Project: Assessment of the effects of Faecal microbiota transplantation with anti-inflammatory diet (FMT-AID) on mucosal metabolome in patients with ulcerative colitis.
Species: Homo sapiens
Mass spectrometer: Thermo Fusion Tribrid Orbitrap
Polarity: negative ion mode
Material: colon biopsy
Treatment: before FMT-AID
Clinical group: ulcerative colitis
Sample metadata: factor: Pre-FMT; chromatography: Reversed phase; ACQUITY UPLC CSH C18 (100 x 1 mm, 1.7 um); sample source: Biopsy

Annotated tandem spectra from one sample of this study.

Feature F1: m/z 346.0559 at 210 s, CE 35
above 30% of base peak	78.959 [O3P-], 134.047 [C5H4N5-], 211.001 [C5H8O7P- (C5H5N5 lost)]
10-30%	96.969 [H2O4P-], 346.057 [C10H13N5O7P- precursor]
Composition C10H13N5O7P-; not identified further. Estimated probability 1.00.

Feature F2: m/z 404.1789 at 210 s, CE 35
above 30% of base peak	131.082 [C5H11N2O2-], 201.136 [C8H17N4O2-], 261.890, 287.136 [C11H19N4O5- (C4H7NO3 lost)], 317.146 [C12H21N4O6- (C3H5NO2 lost)], 358.009, 360.152 [C13H22N5O7- (C2H4O lost)]
10-30%	126.019 [C5H4NO3-], 134.984, 144.114 [C6H14N3O-], 174.088 [C6H12N3O3-], 188.104 [C7H14N3O3-], 200.024, 226.003, 227.982, 245.895, 257.325, 270.030, 289.886, 299.135 [C12H19N4O5- (C3H7NO3 lost)], 303.135, 339.998
Likely formula C15H27N5O8 ([M-H]-, ion C15H26N5O8-). Likely class: Polypeptides. Estimated probability 0.95.
Structure candidates for C15H27N5O8 [M-H]-, most likely first: 0.16 CC(=O)NC(CO)C(=O)NC(C(=O)NC(CCCNC(N)=O)C(=O)O)C(C)O (in silico); 0.03 CC(O)C(NC=O)C(=O)NC(C(=O)NC(CCCNC(N)=O)C(=O)O)C(C)O (in silico); 0.03 CC(=O)NC(C(=O)NC(CO)C(=O)NC(CCCNC(N)=O)C(=O)O)C(C)O (in silico); 0.78 not listed

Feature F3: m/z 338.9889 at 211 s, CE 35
above 30% of base peak	78.959 [O3P-], 96.969 [H2O4P-]
below 10%	138.980, 150.980, 158.925, 176.936, 241.012 [C6H10O8P- (H3PO4 lost)], 338.989 [C6H13O12P2- precursor]
Likely formula C6H14O12P2 ([M-H]-, ion C6H13O12P2-). Likely class: Organooxygen compounds. Estimated probability 0.99.
Structure candidates for C6H14O12P2 [M-H]-, most likely first: 0.30 Fosfructose, O=P(O)(O)OCC1OC(O)(COP(=O)(O)O)C(O)C1O; 0.14 1,6-di-O-phosphono-fructose, O=C(COP(=O)(O)O)C(O)C(O)C(O)COP(=O)(O)O; 0.13 Fructose 2,6-bisphosphate, O=P(O)(O)OCC1OC(CO)(OP(=O)(O)O)C(O)C1O; 0.43 not listed

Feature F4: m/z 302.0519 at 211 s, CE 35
above 30% of base peak	110.024 [C5H4NO2- (C6H8O7 lost)]
10-30%	128.035 [C5H6NO3- (C6H6O6 lost)], 240.051 [C10H10NO6- (CH2O3 lost)]
below 10%	67.905, 67.958, 145.819, 145.931, 235.868
Likely formula C11H13NO9 ([M-H]-, ion C11H12NO9-). Likely class: Carboxylic acids and derivatives. Estimated probability 0.96.
Structure candidates for C11H13NO9 [M-H]-, most likely first: 0.12 O=C(O)CCC(C(=O)O)N1C(=O)CC(O)(CC(=O)O)C1=O; 0.11 O=C(O)C=C(CC(=O)NC(CCC(=O)O)C(=O)O)C(=O)O (in silico); 0.77 not listed

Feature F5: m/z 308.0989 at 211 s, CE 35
above 30% of base peak	87.008 [C3H3O3-]
10-30%	98.061 [C5H8NO-]
below 10%	74.007, 86.938, 100.889, 167.931, 170.046 [C7H8NO4- (C4H10O5 lost)], 195.213, 256.187
Composition C11H18NO9-; not identified further. Estimated probability 1.00.

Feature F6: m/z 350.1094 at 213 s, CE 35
above 30% of base peak	87.008 [C3H3O3-]
10-30%	98.061 [C5H8NO-]
below 10%	150.042, 170.045 [C7H8NO4- (C6H12O6 lost)], 282.084
Likely formula C13H21NO10 ([M-H]-, ion C13H20NO10-). Likely class: Organooxygen compounds. Estimated probability 0.97.
Structure candidates for C13H21NO10 [M-H]-, most likely first: 0.47 N-Acetyl-9-O-acetylneuraminic acid, CC(=O)NC1C(O)CC(O)(C(=O)O)OC1C(O)C(O)COC(C)=O; 0.10 7-O-Acetyl-N-acetylneuraminic acid, CC(=O)NC1C(O)CC(O)(C(=O)O)OC1C(OC(C)=O)C(O)CO; 0.05 CC(=O)NC(C(O)CC(=O)C(=O)O)C(O)C(O)C(O)COC(C)=O; 0.04 CC(=O)NC1C(O)CC(O)(C(=O)O)OC1C(O)C(CO)OC(C)=O; 0.03 CC(=O)NC1C(OC(C)=O)CC(O)(C(=O)O)OC1C(O)C(O)CO; 0.31 not listed

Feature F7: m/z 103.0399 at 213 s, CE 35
above 30% of base peak	59.014 [C2H3O2- (C2H4O lost)]
10-30%	57.034 [C3H5O- (CH2O2 lost)], 103.040 [C4H7O3- precursor]
below 10%	62.895, 100.051
Composition C4H7O3-; not identified further. Estimated probability 1.00.

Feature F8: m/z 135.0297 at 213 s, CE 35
above 30% of base peak	89.024 [C3H5O3- (CH2O2 lost)]
10-30%	75.008 [C2H3O3- (C2H4O2 lost)]
below 10%	59.014, 92.025, 135.030 [C4H7O5- precursor]
Composition C4H7O5-; not identified further. May be an in-source fragment. Estimated probability 1.00.

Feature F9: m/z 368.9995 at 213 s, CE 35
above 30% of base peak	78.959 [O3P-], 96.969 [H2O4P-]
10-30%	369.000 [C7H15O13P2- precursor]
below 10%	82.960, 91.059, 120.124, 123.017, 138.980 [C2H4O5P-], 158.925, 164.927, 176.936, 199.001 [C4H8O7P- (C3H7O6P lost)], 271.022 [C7H12O9P- (H3PO4 lost)], 347.168
Level 3: related to the [M-H]- ion of Fructose 1,6-biphosphate, O=C(C(O)COP(=O)(O)O)C(O)C(O)COP(=O)(O)O, with +CH2O (+30.0106 Da). Formula C7H16O13P2, [M-H]-.

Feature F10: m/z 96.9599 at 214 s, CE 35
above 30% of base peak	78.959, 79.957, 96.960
Composition HO4S-; not identified further. May be an in-source fragment. Estimated probability 0.95.

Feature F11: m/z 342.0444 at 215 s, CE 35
above 30% of base peak	166.048 [C6H9NNaO3- (C5H4O7 lost)], 168.028 [C5H7NNaO4- (C6H6O6 lost)], 194.043 [C7H9NNaO4- (C4H4O6 lost)], 238.033 [C8H9NNaO6- (C3H4O4 lost)], 342.044 [C11H13NNaO10- precursor]
10-30%	111.009 [C5H3O3-]
below 10%	61.039, 63.974, 118.940, 126.055 [C6H8NO2-], 148.038 [C6H7NNaO2- (C5H6O8 lost)], 164.033, 174.226, 220.022 [C8H7NNaO5- (C3H6O5 lost)], 262.216
Likely formula C11H15NO10 ([M+Na-2H]-, ion C11H13NNaO10-). Likely class: Carboxylic acids and derivatives. Another ion of the same compound would help confirm this. Estimated probability 0.93.

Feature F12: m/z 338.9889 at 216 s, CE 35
above 30% of base peak	78.959 [O3P-], 96.969 [H2O4P-]
below 10%	138.980, 150.980, 158.925, 176.936, 241.012 [C6H10O8P- (H3PO4 lost)], 338.988 [C6H13O12P2- precursor]
Likely formula C6H14O12P2 ([M-H]-, ion C6H13O12P2-). Likely class: Organooxygen compounds. Estimated probability 0.99.
Structure candidates for C6H14O12P2 [M-H]-, most likely first: 0.30 Fosfructose, O=P(O)(O)OCC1OC(O)(COP(=O)(O)O)C(O)C1O; 0.14 1,6-di-O-phosphono-fructose, O=C(COP(=O)(O)O)C(O)C(O)C(O)COP(=O)(O)O; 0.13 Fructose 2,6-bisphosphate, O=P(O)(O)OCC1OC(CO)(OP(=O)(O)O)C(O)C1O; 0.43 not listed

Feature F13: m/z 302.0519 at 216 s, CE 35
above 30% of base peak	110.024 [C5H4NO2- (C6H8O7 lost)]
10-30%	128.035 [C5H6NO3- (C6H6O6 lost)]
below 10%	50.050, 91.068, 135.031, 145.931, 240.051 [C10H10NO6- (CH2O3 lost)]
Likely formula C11H13NO9 ([M-H]-, ion C11H12NO9-). Likely class: Carboxylic acids and derivatives. Estimated probability 0.96.
Structure candidates for C11H13NO9 [M-H]-, most likely first: 0.12 O=C(O)CCC(C(=O)O)N1C(=O)CC(O)(CC(=O)O)C1=O; 0.11 O=C(O)C=C(CC(=O)NC(CCC(=O)O)C(=O)O)C(=O)O (in silico); 0.77 not listed

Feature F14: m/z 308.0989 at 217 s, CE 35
above 30% of base peak	87.008 [C3H3O3-]
10-30%	98.061 [C5H8NO-], 170.046 [C7H8NO4- (C4H10O5 lost)]
below 10%	57.911, 61.000, 68.039, 69.030, 160.058
Composition C11H18NO9-; not identified further. Likely class: Organooxygen compounds. Estimated probability 1.00.

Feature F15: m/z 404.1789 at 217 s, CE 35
above 30% of base peak	131.082 [C5H11N2O2-], 201.136 [C8H17N4O2-], 253.998, 261.890, 270.029, 287.136 [C11H19N4O5- (C4H7NO3 lost)], 317.147 [C12H21N4O6- (C3H5NO2 lost)], 358.010, 360.152 [C13H22N5O7- (C2H4O lost)], 404.177 [C15H26N5O8- precursor]
10-30%	110.988, 124.153, 126.019 [C5H4NO3-], 144.114 [C6H14N3O-], 167.046 [C7H7N2O3-], 174.088 [C6H12N3O3-], 200.024, 242.035, 243.146 [C10H19N4O3- (C5H7NO5 lost)], 243.880, 245.894, 386.015
Likely formula C15H27N5O8 ([M-H]-, ion C15H26N5O8-). Likely class: Polypeptides. Estimated probability 0.94.
Structure candidates for C15H27N5O8 [M-H]-, most likely first: 0.16 CC(=O)NC(CO)C(=O)NC(C(=O)NC(CCCNC(N)=O)C(=O)O)C(C)O (in silico); 0.03 CC(O)C(NC=O)C(=O)NC(C(=O)NC(CCCNC(N)=O)C(=O)O)C(C)O (in silico); 0.03 CC(=O)NC(C(=O)NC(CO)C(=O)NC(CCCNC(N)=O)C(=O)O)C(C)O (in silico); 0.78 not listed

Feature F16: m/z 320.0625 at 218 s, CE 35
above 30% of base peak	110.024 [C5H4NO2-]
10-30%	128.035 [C5H6NO3- (C6H8O7 lost)], 240.051 [C10H10NO6- (CH4O4 lost)]
below 10%	86.024 [C3H4NO2-], 111.008 [C5H3O3-], 146.046, 172.061, 196.061, 302.051
Likely formula C11H15NO10 ([M-H]-, ion C11H14NO10-). Likely class: Carboxylic acids and derivatives. Estimated probability 1.00.
Structure candidates for C11H15NO10 [M-H]-, most likely first: 0.47 O=C(O)CCC(NC(=O)CC(O)(CC(=O)O)C(=O)O)C(=O)O; 0.30 O=C(O)CCC(NC(=O)C(O)(CC(=O)O)CC(=O)O)C(=O)O; 0.23 not listed

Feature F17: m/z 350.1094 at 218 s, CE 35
above 30% of base peak	87.008 [C3H3O3-]
10-30%	98.061 [C5H8NO-]
below 10%	100.040, 150.042, 170.045 [C7H8NO4- (C6H12O6 lost)], 282.085
Likely formula C13H21NO10 ([M-H]-, ion C13H20NO10-). Likely class: Organooxygen compounds. Estimated probability 0.97.
Structure candidates for C13H21NO10 [M-H]-, most likely first: 0.47 N-Acetyl-9-O-acetylneuraminic acid, CC(=O)NC1C(O)CC(O)(C(=O)O)OC1C(O)C(O)COC(C)=O; 0.10 7-O-Acetyl-N-acetylneuraminic acid, CC(=O)NC1C(O)CC(O)(C(=O)O)OC1C(OC(C)=O)C(O)CO; 0.05 CC(=O)NC(C(O)CC(=O)C(=O)O)C(O)C(O)C(O)COC(C)=O; 0.04 CC(=O)NC1C(O)CC(O)(C(=O)O)OC1C(O)C(CO)OC(C)=O; 0.03 CC(=O)NC1C(OC(C)=O)CC(O)(C(=O)O)OC1C(O)C(O)CO; 0.31 not listed

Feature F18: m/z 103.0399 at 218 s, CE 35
above 30% of base peak	59.014 [C2H3O2- (C2H4O lost)]
10-30%	57.034 [C3H5O- (CH2O2 lost)], 103.040 [C4H7O3- precursor]
below 10%	78.051, 79.001
Composition C4H7O3-; not identified further. Estimated probability 0.99.

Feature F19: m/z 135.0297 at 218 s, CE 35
above 30% of base peak	89.024 [C3H5O3- (CH2O2 lost)]
below 10%	75.008 [C2H3O3- (C2H4O2 lost)], 92.025, 135.031 [C4H7O5- precursor]
Composition C4H7O5-; not identified further. May be an in-source fragment. Estimated probability 1.00.

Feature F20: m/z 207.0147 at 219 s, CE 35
above 30% of base peak	75.008 [C2H3O3- (C4H4O5 lost)], 135.030 [C4H7O5- (C2O3 lost)]
10-30%	59.014 [C2H3O2- (C4H4O6 lost)], 73.029 [C3H5O2- (C3H2O6 lost)], 161.045
below 10%	62.051, 71.014 [C3H3O2- (C3H4O6 lost)], 73.946, 78.959, 85.029, 89.024 [C3H5O3- (C3H2O5 lost)], 101.024, 101.941, 117.936, 118.993, 145.930, 161.062, 162.983
Likely formula C6H8O8 ([M-H]-, ion C6H7O8-). Estimated probability 0.98.
Structure candidates for C6H8O8 [M-H]-, most likely first: 0.37 3,4-dihydroxy-2-oxalooxybutanoic acid, O=C(O)C(=O)OC(C(=O)O)C(O)CO; 0.07 2,3-dihydroxy-4-oxalooxybutanoic acid, O=C(O)C(=O)OCC(O)C(O)C(=O)O (in silico); 0.03 2,4-dihydroxy-3-oxalooxybutanoic acid, O=C(O)C(=O)OC(CO)C(O)C(=O)O (in silico); 0.53 not listed
